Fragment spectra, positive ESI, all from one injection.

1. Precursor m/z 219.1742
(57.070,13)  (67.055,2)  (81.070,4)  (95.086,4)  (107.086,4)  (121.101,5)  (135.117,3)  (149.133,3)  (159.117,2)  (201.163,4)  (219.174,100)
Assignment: Composition C15H23O+; not identified further. Estimated probability 1.00. RT = 396 s.
Fragment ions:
  219.174 precursor
  201.163 C15H21+ (H2O lost)
  159.117 C12H15+ (C3H8O lost)
  149.133 C11H17+ (C4H6O lost)
  135.117 C10H15+ (C5H8O lost)
  121.101 C9H13+ (C6H10O lost)
  107.086 C8H11+ (C7H12O lost)
  95.086 C7H11+ (C8H12O lost)
  81.070 C6H9+ (C9H14O lost)
  67.055 C5H7+ (C10H16O lost)
  57.070 C4H9+ (C11H14O lost)

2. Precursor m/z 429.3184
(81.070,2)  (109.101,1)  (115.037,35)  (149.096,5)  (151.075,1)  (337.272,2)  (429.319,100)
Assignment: Ion C22H46NaO6+, likely [M+Na]+ of C22H46O6; structure open. Estimated probability 0.96. RT = 404 s.
Fragment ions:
  429.319 precursor
  337.272 C19H38NaO3+ (C3H8O3 lost)
  149.096 C10H13O+
  115.037 C3H8NaO3+
  81.070 C6H9+

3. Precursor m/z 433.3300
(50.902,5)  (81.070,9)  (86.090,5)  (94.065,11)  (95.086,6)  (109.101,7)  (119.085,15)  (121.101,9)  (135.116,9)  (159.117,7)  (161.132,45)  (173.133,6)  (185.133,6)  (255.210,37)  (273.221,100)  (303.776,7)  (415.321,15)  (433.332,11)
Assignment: Composition C27H45O4+; not identified further. Estimated probability 1.00. RT = 399 s.
Fragment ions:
  433.332 precursor
  415.321 C27H43O3+ (H2O lost)
  273.221 C19H29O+ (C8H16O3 lost)
  255.210 C19H27+ (C8H18O4 lost)
  185.133 C14H17+
  173.133 C13H17+
  161.132 C12H17+
  159.117 C12H15+
  135.116 C10H15+
  121.101 C9H13+
  119.085 C9H11+
  109.101 C8H13+
  95.086 C7H11+
  81.070 C6H9+

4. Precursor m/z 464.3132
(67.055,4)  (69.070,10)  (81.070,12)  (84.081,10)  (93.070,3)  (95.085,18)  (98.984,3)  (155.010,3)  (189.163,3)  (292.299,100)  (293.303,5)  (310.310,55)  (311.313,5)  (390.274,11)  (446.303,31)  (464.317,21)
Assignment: Ion C23H47NO6P+, likely [M+H]+ of C23H46NO6P; structure open. Estimated probability 0.96. RT = 389 s.
Fragment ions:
  464.317 precursor
  446.303 C23H45NO5P+ (H2O lost)
  310.310 C20H40NO+ (C3H7O5P lost)
  292.299 C20H38N+ (C3H9O6P lost)
  95.085 C7H11+
  84.081 C5H10N+
  81.070 C6H9+
  69.070 C5H9+
  67.055 C5H7+
Ranked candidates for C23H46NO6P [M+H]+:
  CCCCCC=CCC=CCCCCCCCCNCCOP(=O)(O)OCC(O)CO (in silico) 0.13
  none of these 0.87

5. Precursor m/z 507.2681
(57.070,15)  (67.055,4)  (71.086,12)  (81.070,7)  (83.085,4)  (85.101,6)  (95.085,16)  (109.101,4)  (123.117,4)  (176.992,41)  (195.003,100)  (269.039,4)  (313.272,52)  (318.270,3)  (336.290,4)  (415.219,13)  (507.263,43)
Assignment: [M+Na]+ of LPG 16:0, C22H45O9P. Estimated probability 0.91. RT = 385 s.
Fragment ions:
  195.003 C3H9NaO6P+
  176.992 C3H7NaO5P+
  95.085 C7H11+
  85.101 C6H13+
  81.070 C6H9+
  71.086 C5H11+
  57.070 C4H9+

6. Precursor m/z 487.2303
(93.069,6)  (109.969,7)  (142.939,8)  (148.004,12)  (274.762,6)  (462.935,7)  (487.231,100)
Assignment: Unknown. RT = 398 s

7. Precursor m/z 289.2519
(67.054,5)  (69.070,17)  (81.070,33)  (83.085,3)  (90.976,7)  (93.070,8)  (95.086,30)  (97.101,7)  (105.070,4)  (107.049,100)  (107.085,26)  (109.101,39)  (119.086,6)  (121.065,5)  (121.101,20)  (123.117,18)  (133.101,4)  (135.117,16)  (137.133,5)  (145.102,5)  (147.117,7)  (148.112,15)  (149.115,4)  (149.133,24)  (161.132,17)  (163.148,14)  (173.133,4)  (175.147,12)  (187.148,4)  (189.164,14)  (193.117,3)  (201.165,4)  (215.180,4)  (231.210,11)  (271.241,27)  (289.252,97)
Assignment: Composition C20H33O+; not identified further. Estimated probability 1.00. RT = 385 s.
Fragment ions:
  289.252 precursor
  271.241 C20H31+ (H2O lost)
  231.210 C17H27+ (C3H6O lost)
  215.180 C16H23+ (C4H10O lost)
  189.164 C14H21+ (C6H12O lost)
  187.148 C14H19+ (C6H14O lost)
  175.147 C13H19+ (C7H14O lost)
  173.133 C13H17+ (C7H16O lost)
  163.148 C12H19+ (C8H14O lost)
  161.132 C12H17+ (C8H16O lost)
  149.133 C11H17+ (C9H16O lost)
  147.117 C11H15+ (C9H18O lost)
  145.102 C11H13+ (C9H20O lost)
  137.133 C10H17+ (C10H16O lost)
  135.117 C10H15+ (C10H18O lost)
  133.101 C10H13+ (C10H20O lost)
  123.117 C9H15+ (C11H18O lost)
  121.101 C9H13+ (C11H20O lost)
  121.065 C8H9O+ (C12H24 lost)
  119.086 C9H11+ (C11H22O lost)
  109.101 C8H13+ (C12H20O lost)
  107.085 C8H11+ (C12H22O lost)
  107.049 C7H7O+ (C13H26 lost)
  105.070 C8H9+ (C12H24O lost)
  97.101 C7H13+ (C13H20O lost)
  95.086 C7H11+ (C13H22O lost)
  93.070 C7H9+ (C13H24O lost)
  81.070 C6H9+
  69.070 C5H9+
  67.054 C5H7+

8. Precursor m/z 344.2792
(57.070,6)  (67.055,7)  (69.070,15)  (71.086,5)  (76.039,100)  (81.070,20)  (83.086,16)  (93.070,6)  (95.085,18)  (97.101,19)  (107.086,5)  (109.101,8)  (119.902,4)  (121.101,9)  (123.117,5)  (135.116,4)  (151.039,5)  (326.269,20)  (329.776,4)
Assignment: Composition C19H38NO4+; not identified further. Estimated probability 1.00. RT = 408 s.
Fragment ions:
  326.269 C19H36NO3+ (H2O lost)
  135.116 C10H15+
  123.117 C9H15+
  121.101 C9H13+
  109.101 C8H13+
  107.086 C8H11+
  97.101 C7H13+
  95.085 C7H11+
  93.070 C7H9+
  83.086 C6H11+
  81.070 C6H9+
  76.039 C2H6NO2+
  71.086 C5H11+
  69.070 C5H9+
  67.055 C5H7+
  57.070 C4H9+

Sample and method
Organism or sample type: Homo sapiens
Instrument: Q Exactive
This injection: material: stool; treatment: sleep restriction/sleep loss; time: visit 2; extract: ethanol-water (9:1); method: C18 reverse phase, positive mode, Q Exactive
Data set: ONR Primary - Stool
